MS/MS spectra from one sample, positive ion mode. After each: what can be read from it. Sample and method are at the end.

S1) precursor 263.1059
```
76.0218 (22) C2H6NS+ (C8H13NO4 lost)
84.0809 (5) C5H10N+ (C5H9NO4S lost)
85.0650 (18) C5H9O+ (C5H10N2O3S lost)
99.0264 (5) C5H7S+ (C5H12N2O4 lost)
116.0165 (9) C4H6NOS+ (C6H13NO3 lost)
117.0369 (100) C5H9OS+ (C5H10N2O3 lost)
125.0420 (3)
130.0500 (8) C5H8NO3+ (C5H11NOS lost)
142.0689 (6) C7H12NS+ (C3H7NO4 lost)
144.0115 (5) C5H6NO2S+ (C5H13NO2 lost)
162.0221 (22) C5H8NO3S+ (C5H11NO lost)
179.0486 (12) C5H11N2O3S+ (C5H8O lost)
245.0957 (36) C10H17N2O3S+ (H2O lost)
```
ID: Ion C10H19N2O4S+, likely [M+H]+ of C10H18N2O4S; structure open. Class: Carboxylic acids and derivatives. Retention 253 s.

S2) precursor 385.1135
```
105.0700 (35) C8H9+
115.0544 (7) C9H7+
123.0443 (5) C7H7O2+
133.0650 (44) C9H9O+
145.0650 (5) C10H9O+
161.0600 (100) C10H9O2+
167.0705 (24) C9H11O3+
193.0862 (51) C11H13O3+ (C6H8O7 lost)
201.0549 (8) C12H9O3+ (C5H12O7 lost)
205.0861 (7) C12H13O3+ (C5H8O7 lost)
207.0655 (8) C11H11O4+ (C6H10O6 lost)
219.0657 (6) C12H11O4+ (C5H10O6 lost)
231.0653 (6) C13H11O4+ (C4H10O6 lost)
233.0452 (6) C12H9O5+ (C5H12O5 lost)
233.0809 (5) C13H13O4+ (C4H8O6 lost)
251.0916 (20) C13H15O5+ (C4H6O5 lost)
261.0759 (11) C14H13O5+ (C3H8O5 lost)
275.0916 (6) C15H15O5+ (C2H6O5 lost)
```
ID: Ion formula C17H21O10+; adduct and structure open. Retention 471 s.

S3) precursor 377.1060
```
129.0521 (3) C4H10NaO3+
195.0497 (5) C6H11O7+ (C7H11NaO4 lost)
291.1048 (16) C10H20NaO8+ (C3H2O3 lost)
315.1029 (3)
333.1156 (60) C12H22NaO9+ (CO2 lost)
377.1041 (100) precursor
```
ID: Ion C13H22NaO11+, likely [M+Na]+ of C13H22O11; structure open. Retention 288 s.

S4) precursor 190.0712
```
84.0446 (58) C4H6NO+ (C3H6O4 lost)
88.0757 (3)
102.0551 (22) C4H8NO2+ (C3H4O3 lost)
130.0500 (100) C5H8NO3+ (C2H4O2 lost)
144.0658 (4) C6H10NO3+ (CH2O2 lost)
144.1384 (6)
148.0606 (15) C5H10NO4+ (C2H2O lost)
166.9458 (3)
172.0970 (6)
184.9567 (9)
```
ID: Putatively N-acetyl-dl-glutamic acid (C7H11NO5, [M+H]+): CC(=O)NC(CCC(=O)O)C(=O)O. Class: Organic acids and derivatives > Carboxylic acids and derivatives. Retention 213 s.

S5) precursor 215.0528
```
169.0474 (100) C6H10NaO4+ (CH2O2 lost)
197.0425 (29) C7H10NaO5+ (H2O lost)
215.0529 (88) precursor
```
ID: Ion C7H12NaO6+, likely [M+Na]+ of C7H12O6; structure open. Retention 310 s.

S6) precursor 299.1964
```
72.0811 (32) C4H10N+
122.0601 (5) C7H8NO+ (C8H19NO3 lost)
137.0237 (8) C7H5O3+ (C8H22N2O lost)
154.1229 (5) C9H16NO+ (C6H11NO3 lost)
184.0869 (5)
194.1177 (7) C11H16NO2+ (C4H11NO2 lost)
198.1490 (13) C11H20NO2+ (C4H7NO2 lost)
208.1335 (9) C12H18NO2+ (C3H9NO2 lost)
226.1442 (16) C12H20NO3+ (C3H7NO lost)
236.1285 (12) C13H18NO3+ (C2H9NO lost)
244.1541 (8) C12H22NO4+ (C3H5N lost)
264.1595 (100) C15H22NO3+ (H2O + NH3 lost)
281.1861 (32) C15H25N2O3+ (H2O lost)
281.2219 (10)
282.0876 (8)
282.1700 (48) C15H24NO4+ (NH3 lost)
282.2059 (10)
299.1967 (32) precursor
```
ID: Ion formula C15H27N2O4+; adduct and structure open. Retention 465 s.

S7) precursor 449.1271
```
185.0425 (8) C6H10NaO5+
227.0531 (83) C8H12NaO6+
229.0325 (15) C7H10NaO7+
243.0475 (19) C8H12NaO7+
245.0634 (72) C8H14NaO7+
287.0738 (45) C10H16NaO8+ (C6H10O5 lost)
287.1034 (3)
375.0546 (12) C12H16NaO12+ (C4H10O lost)
389.0701 (14) C13H18NaO12+ (C3H8O lost)
431.0940 (3)
431.1528 (30)
449.1289 (100) precursor
```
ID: Ion C16H26NaO13+, likely [M+Na]+ of C16H26O13; structure open. Retention 337 s.
Possible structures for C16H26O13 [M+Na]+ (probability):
  CC(=O)OCC1OC(OC2(CO)OC(CO)C(O)C2OC(C)=O)C(O)C(O)C1O, p=0.15
  CC(=O)OCC1OC(OC2(CO)OC(CO)C(OC(C)=O)C2O)C(O)C(O)C1O, p=0.10
  6',6''-diacetyl-beta-sophorose, CC(=O)OCC1OC(OC2C(O)OC(COC(C)=O)C(O)C2O)C(O)C(O)C1O, p=0.04
  CC(=O)OCC1OC(CO)(OC2OC(CO)C(O)C(OC(C)=O)C2O)C(O)C1O, p=0.04
  none of these, p=0.67

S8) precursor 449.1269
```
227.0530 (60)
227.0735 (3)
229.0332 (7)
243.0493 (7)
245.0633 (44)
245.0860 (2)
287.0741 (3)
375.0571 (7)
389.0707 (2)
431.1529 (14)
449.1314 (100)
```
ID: No annotation. Retention 416 s.

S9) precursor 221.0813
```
90.0552 (19)
91.0540 (18) C7H7+ (C5H6O4 lost)
105.0700 (22) C8H9+ (C4H4O4 lost)
107.0493 (100) C7H7O+ (C5H6O3 lost)
131.0494 (22) C9H7O+ (C3H6O3 lost)
131.0857 (43) C10H11+ (C2H2O4 lost)
133.0649 (87) C9H9O+ (C3H4O3 lost)
141.0699 (20) C11H9+ (CH4O4 lost)
144.0572 (36) C10H8O+•
145.0650 (17) C10H9O+ (C2H4O3 lost)
147.0806 (84) C10H11O+ (C2H2O3 lost)
157.0650 (45) C11H9O+ (CH2O2 + H2O lost)
159.0807 (45) C11H11O+ (CH2O3 lost)
161.0599 (16) C10H9O2+ (C2H4O2 lost)
175.0752 (29) C11H11O2+ (CH2O2 lost)
185.0597 (16) C12H9O2+ (2 H2O lost)
203.0703 (20) C12H11O3+ (H2O lost)
221.0811 (100) precursor
```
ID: Ion formula C12H13O4+; adduct and structure open. Retention 432 s.

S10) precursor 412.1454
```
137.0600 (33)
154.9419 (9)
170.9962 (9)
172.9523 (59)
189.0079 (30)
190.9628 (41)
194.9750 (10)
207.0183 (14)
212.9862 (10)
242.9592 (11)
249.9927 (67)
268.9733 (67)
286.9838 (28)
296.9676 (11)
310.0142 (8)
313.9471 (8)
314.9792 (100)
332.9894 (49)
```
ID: Unassigned. Retention 254 s.

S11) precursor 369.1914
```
85.0286 (14) C4H5O2+
91.0544 (10) C7H7+
97.0649 (9) C6H9O+
119.0493 (22) C8H7O+
119.0857 (9) C9H11+
127.0392 (10) C6H7O3+
137.0599 (16) C8H9O2+
147.0442 (26) C9H7O2+
147.1170 (10) C11H15+
151.0756 (65) C9H11O2+
161.1328 (15) C12H17+
165.0912 (9) C10H13O2+
175.0392 (57) C10H7O3+ (C9H22O4 lost)
189.1276 (42) C13H17O+ (C6H12O6 lost)
207.0656 (98) C11H11O4+ (C8H18O3 lost)
207.1383 (100) C13H19O2+ (C6H10O5 lost)
313.1279 (14) C15H21O7+ (C4H8 lost)
369.1898 (12) precursor
```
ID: Ion formula C19H29O7+; adduct and structure open. Retention 470 s.

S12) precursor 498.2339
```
70.0656 (24)
111.0441 (16) C6H7O2+
123.0442 (23) C7H7O2+
140.0470 (42) C7H8O3+•
141.0549 (18) C7H9O3+
149.0600 (24) C9H9O2+
155.0705 (100) C8H11O3+
161.0600 (21) C10H9O2+
167.0705 (26) C9H11O3+
177.0552 (18) C10H9O3+
179.0706 (18) C10H11O3+
181.0860 (29) C10H13O3+
191.0706 (17) C11H11O3+
195.0656 (26) C10H11O4+
203.0706 (24) C12H11O3+
209.0812 (35) C11H13O4+
221.0811 (26) C12H13O4+
227.0921 (38) C11H15O5+
```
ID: Ion formula C24H36NO10+; adduct and structure open. Retention 466 s.

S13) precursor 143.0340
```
83.0129 (6) C4H3O2+ (C2H4O2 lost)
97.0285 (7) C5H5O2+ (CH2O2 lost)
97.0650 (3)
111.0078 (78) C5H3O3+ (CH4O lost)
116.9721 (5)
120.0236 (5)
125.0234 (12) C6H5O3+ (H2O lost)
143.0341 (100) precursor
```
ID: Ion formula C6H7O4+; adduct and structure open. Retention 240 s.

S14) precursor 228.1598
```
70.0655 (14) C4H8N+ (C8H14O3 lost)
72.0448 (10) C3H6NO+ (C9H16O2 lost)
79.0546 (7) C6H7+ (C6H15NO3 lost)
81.0701 (14) C6H9+ (C6H13NO3 lost)
91.0544 (5) C7H7+ (C5H15NO3 lost)
93.0700 (7) C7H9+ (C5H13NO3 lost)
95.0857 (9) C7H11+ (C5H11NO3 lost)
98.0601 (7) C5H8NO+ (C7H14O2 lost)
121.1013 (5)
138.1280 (6) C9H16N+ (C3H6O3 lost)
144.0293 (7)
166.1230 (11) C10H16NO+ (C2H6O2 lost)
182.1542 (54) C11H20NO+ (CH2O2 lost)
184.1335 (32) C10H18NO2+ (C2H4O lost)
192.1385 (7) C12H18NO+ (2 H2O lost)
210.1495 (100) C12H20NO2+ (H2O lost)
210.1688 (21)
228.1596 (57) precursor
```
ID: Ion formula C12H22NO3+; adduct and structure open. Retention 465 s.

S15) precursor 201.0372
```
83.0131 (15) C4H3O2+ (C2H7NaO4 lost)
84.0446 (17)
85.0286 (12) C4H5O2+ (C2H5NaO4 lost)
95.0492 (13)
109.0650 (17)
111.0442 (11)
123.0442 (15)
127.0391 (89) C6H7O3+ (H3NaO3 lost)
137.0598 (50)
141.0547 (19)
155.0324 (31) C5H8NaO4+ (CH2O2 lost)
155.0709 (12)
155.9748 (10)
165.0187 (13)
165.0551 (26)
183.0275 (47) C6H8NaO5+ (H2O lost)
183.0655 (25)
201.0372 (100) precursor
```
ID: Ion C6H10NaO6+, likely [M+Na]+ of C6H10O6; structure open. Retention 261 s.
Possible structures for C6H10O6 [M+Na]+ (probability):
  Glucono-1,5-lactone, O=C1OC(CO)C(O)C(O)C1O, p=0.15
  2-methyl-2,4-dihydroxyglutarate, CC(O)(CC(O)C(=O)O)C(=O)O, p=0.06
  none of these, p=0.79

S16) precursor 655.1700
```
199.0220 (1) C6H8NaO6+
203.1480 (1)
211.2061 (1) C14H27O+
294.0076 (1)
305.0842 (20) C10H18NaO9+
322.0205 (1)
329.0838 (2) C12H18NaO9+
373.0764 (4) C15H17O11+
419.1185 (1) C17H23O12+
457.8213 (1)
472.1664 (1)
479.1376 (18) C17H28NaO14+ (C6H8O6 lost)
505.1172 (1)
542.9688 (1)
585.9677 (1)
655.1702 (100) precursor
```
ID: Ion C23H36NaO20+, likely [M+Na]+ of C23H36O20; structure open. Class: Organooxygen compounds. Retention 226 s.

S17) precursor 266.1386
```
122.0601 (5) C7H8NO+ (C7H12O3 lost)
123.0679 (10) C7H9NO+•
138.0551 (19) C7H8NO2+ (C7H12O2 lost)
150.0553 (20) C8H8NO2+ (C6H12O2 lost)
151.0630 (16) C8H9NO2+•
152.0569 (5)
168.0658 (100) C8H10NO3+ (C6H10O lost)
169.0736 (5)
220.1336 (5) C13H18NO2+ (CH2O2 lost)
248.1286 (8) C14H18NO3+ (H2O lost)
266.1393 (45) precursor
```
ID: Ion formula C14H20NO4+; adduct and structure open. Class: Pyridines and derivatives. Retention 464 s.

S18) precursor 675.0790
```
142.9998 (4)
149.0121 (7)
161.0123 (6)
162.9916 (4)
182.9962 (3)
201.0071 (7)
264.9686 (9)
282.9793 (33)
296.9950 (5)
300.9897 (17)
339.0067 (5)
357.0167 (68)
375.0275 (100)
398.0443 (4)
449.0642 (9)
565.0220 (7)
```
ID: Unknown. Retention 298 s.

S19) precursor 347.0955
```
113.0346 (3)
227.0531 (2)
261.0945 (11) C9H18NaO7+ (C3H2O3 lost)
285.0945 (3) C11H18NaO7+ (CH2O3 lost)
303.1048 (53) C11H20NaO8+ (CO2 lost)
347.0955 (100) precursor
```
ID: Ion C12H20NaO10+, likely [M+Na]+ of C12H20O10; structure open. Retention 442 s.

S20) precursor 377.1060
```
147.0444 (3) C9H7O2+
291.1046 (16) C10H20NaO8+ (C3H2O3 lost)
315.1032 (2)
333.1157 (57) C12H22NaO9+ (CO2 lost)
377.1051 (100) precursor
```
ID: Ion C13H22NaO11+, likely [M+Na]+ of C13H22O11; structure open. Retention 334 s.

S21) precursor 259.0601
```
142.0412 (3)
144.0570 (7) C10H8O+•
170.0364 (5)
172.0520 (13) C11H8O2+•
174.0314 (5)
185.0601 (3) C12H9O2+ (C2H2O3 lost)
187.0395 (13) C11H7O3+ (C3H4O2 lost)
187.0756 (67) C12H11O2+ (C2O3 lost)
188.0473 (3)
198.0313 (11)
201.0540 (6) C12H9O3+ (C2H2O2 lost)
213.0550 (10) C13H9O3+ (CH2O2 lost)
216.0421 (24) C12H8O4+•
229.0499 (4) C13H9O4+ (CH2O lost)
231.0291 (69) C12H7O5+ (C2H4 lost)
231.0624 (5)
244.0368 (8) C13H8O5+•
259.0602 (100) precursor
```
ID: Ion formula C14H11O5+; adduct and structure open. Retention 446 s.

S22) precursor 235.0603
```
91.0542 (7) C7H7+ (C5H4O5 lost)
105.0698 (12) C8H9+ (C4H2O5 lost)
107.0490 (15) C7H7O+ (C5H4O4 lost)
115.0538 (10) C9H7+ (C3H4O5 lost)
117.0699 (26) C9H9+ (C3H2O5 lost)
131.0493 (7) C9H7O+ (C3H4O4 lost)
133.0649 (100) C9H9O+ (C3H2O4 lost)
143.0493 (18) C10H7O+ (C2H4O4 lost)
145.0649 (81) C10H9O+ (C2H2O4 lost)
147.0442 (11) C9H7O2+ (C3H4O3 lost)
155.0605 (11)
161.0600 (82) C10H9O2+ (C2H2O3 lost)
171.0442 (20) C11H7O2+ (CH2O2 + H2O lost)
173.0598 (6) C11H9O2+ (CH2O3 lost)
189.0549 (75) C11H9O3+ (CH2O2 lost)
199.0401 (10) C12H7O3+ (2 H2O lost)
217.0500 (10) C12H9O4+ (H2O lost)
235.0604 (76) precursor
```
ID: Ion C12H11O5+, likely [M+H]+ of C12H10O5; structure open. Retention 406 s.

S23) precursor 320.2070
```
74.0604 (47) C3H8NO+
81.0701 (16) C6H9+
91.0544 (20) C7H7+
95.0492 (44) C6H7O+
133.1014 (23) C10H13+ (C5H17NO6 lost)
135.1171 (22) C10H15+ (C5H15NO6 lost)
147.1170 (17) C11H15+ (C4H15NO6 lost)
157.1014 (20) C12H13+ (C3H17NO6 lost)
175.1120 (26) C12H15O+ (C3H15NO5 lost)
192.1384 (22) C12H18NO+ (C3H12O5 lost)
193.1225 (24) C12H17O2+ (C3H13NO4 lost)
210.1492 (28) C12H20NO2+ (C3H10O4 lost)
211.1331 (18) C12H19O3+ (C3H11NO3 lost)
229.1439 (16) C12H21O4+ (C3H9NO2 lost)
284.1856 (19) C15H26NO4+ (2 H2O lost)
285.1695 (100) C15H25O5+ (H2O + NH3 lost)
302.1957 (38) C15H28NO5+ (H2O lost)
320.2090 (28) precursor
```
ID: Ion C15H30NO6+, likely [M+H]+ of C15H29NO6; structure open. Retention 463 s.

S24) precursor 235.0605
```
115.0544 (16) C9H7+ (C3H4O5 lost)
133.0651 (4)
143.0494 (43) C10H7O+ (C2H4O4 lost)
147.0443 (21) C9H7O2+ (C3H4O3 lost)
161.0600 (74) C10H9O2+ (C2H2O3 lost)
165.0547 (3)
171.0443 (13) C11H7O2+ (CH2O2 + H2O lost)
175.0394 (10) C10H7O3+ (C2H4O2 lost)
177.0548 (6) C10H9O3+ (C2H2O2 lost)
189.0549 (100) C11H9O3+ (CH2O2 lost)
199.0394 (3)
207.0657 (3)
217.0500 (9) C12H9O4+ (H2O lost)
235.0602 (21) precursor
```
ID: Ion formula C12H11O5+; adduct and structure open. Retention 445 s.

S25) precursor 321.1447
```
84.0446 (4) C4H6NO+
110.0600 (4) C6H8NO+
122.0602 (10) C7H8NO+ (C9H13NO4 lost)
124.0759 (7) C7H10NO+ (C9H11NO4 lost)
134.0602 (56) C8H8NO+ (C8H13NO4 lost)
136.0759 (31) C8H10NO+ (C8H11NO4 lost)
152.0708 (57) C8H10NO2+ (C8H11NO3 lost)
164.0709 (81) C9H10NO2+ (C7H11NO3 lost)
182.0815 (19) C9H12NO3+ (C7H9NO2 lost)
200.1074 (6) C13H14NO+ (C3H7NO4 lost)
214.1229 (8) C14H16NO+ (C2H5NO4 lost)
232.1341 (7) C14H18NO2+ (C2H3NO3 lost)
242.1181 (8) C15H16NO2+ (CH5NO3 lost)
260.1282 (19) C15H18NO3+ (CH3NO2 lost)
285.1242 (11) C16H17N2O3+ (2 H2O lost)
286.1723 (4)
303.1341 (100) C16H19N2O4+ (H2O lost)
321.1466 (12) precursor
```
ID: Ion formula C16H21N2O5+; adduct and structure open. Retention 466 s.
Possible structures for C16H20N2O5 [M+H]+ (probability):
  CC1=C(O)C(=CO)C(CO)=CN1Cc1cnc(C)c(O)c1CO, p=0.07
  Cc1ncc(CO)c(Cc2nc(C)c(O)c(CO)c2CO)c1O, p=0.05
  Cc1ncc(Cc2nc(C)c(O)c(CO)c2CO)c(CO)c1O, p=0.04
  none of these, p=0.84

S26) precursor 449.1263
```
70.0655 (3)
84.0809 (4)
150.0782 (3)
227.0531 (71) C8H12NaO6+
243.0476 (2)
245.0635 (72) C8H14NaO7+
287.0734 (4) C10H16NaO8+ (C6H10O5 lost)
431.1541 (7)
449.1287 (100) precursor
```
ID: Ion C16H26NaO13+, likely [M+Na]+ of C16H26O13; structure open. Retention 449 s.
Possible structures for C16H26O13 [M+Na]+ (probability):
  CC(=O)OCC1OC(OC2(CO)OC(CO)C(O)C2OC(C)=O)C(O)C(O)C1O, p=0.15
  CC(=O)OCC1OC(OC2(CO)OC(CO)C(OC(C)=O)C2O)C(O)C(O)C1O, p=0.10
  6',6''-diacetyl-beta-sophorose, CC(=O)OCC1OC(OC2C(O)OC(COC(C)=O)C(O)C2O)C(O)C(O)C1O, p=0.04
  CC(=O)OCC1OC(CO)(OC2OC(CO)C(O)C(OC(C)=O)C2O)C(O)C1O, p=0.04
  none of these, p=0.67

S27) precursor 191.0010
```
81.0338 (13) C5H5O+ (CH2O4S lost)
82.0415 (4)
85.0650 (3)
98.9843 (3)
99.0441 (11) C5H7O2+ (CO3S lost)
109.0286 (23) C6H5O2+ (H2O3S lost)
110.0364 (100) C6H6O2+•
191.0011 (10) precursor
```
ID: Ion formula C6H7O5S+; adduct and structure open. Possibly formed in the source. Retention 301 s.

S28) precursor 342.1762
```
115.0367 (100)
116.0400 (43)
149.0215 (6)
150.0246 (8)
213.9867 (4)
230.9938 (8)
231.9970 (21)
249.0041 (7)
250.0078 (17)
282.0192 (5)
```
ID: Unassigned. Retention 304 s.

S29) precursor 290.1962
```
86.0602 (42) C4H8NO+
104.0707 (100) C4H10NO2+ (C10H18O3 lost)
210.1492 (5) C12H20NO2+ (C2H8O3 lost)
228.1598 (9) C12H22NO3+ (C2H6O2 lost)
246.1702 (6) C12H24NO4+ (C2H4O lost)
272.1856 (9) C14H26NO4+ (H2O lost)
290.1963 (10) precursor
```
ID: Ion C14H28NO5+, likely [M+H]+ of C14H27NO5; structure open. Retention 469 s.

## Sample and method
Source given for the study: Solanum lycopersicum
Instrument: Q Exactive
Method: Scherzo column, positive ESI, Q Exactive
Extract: methanol-water (1:1)
Data set: Tomato Endophyte Positive Mode
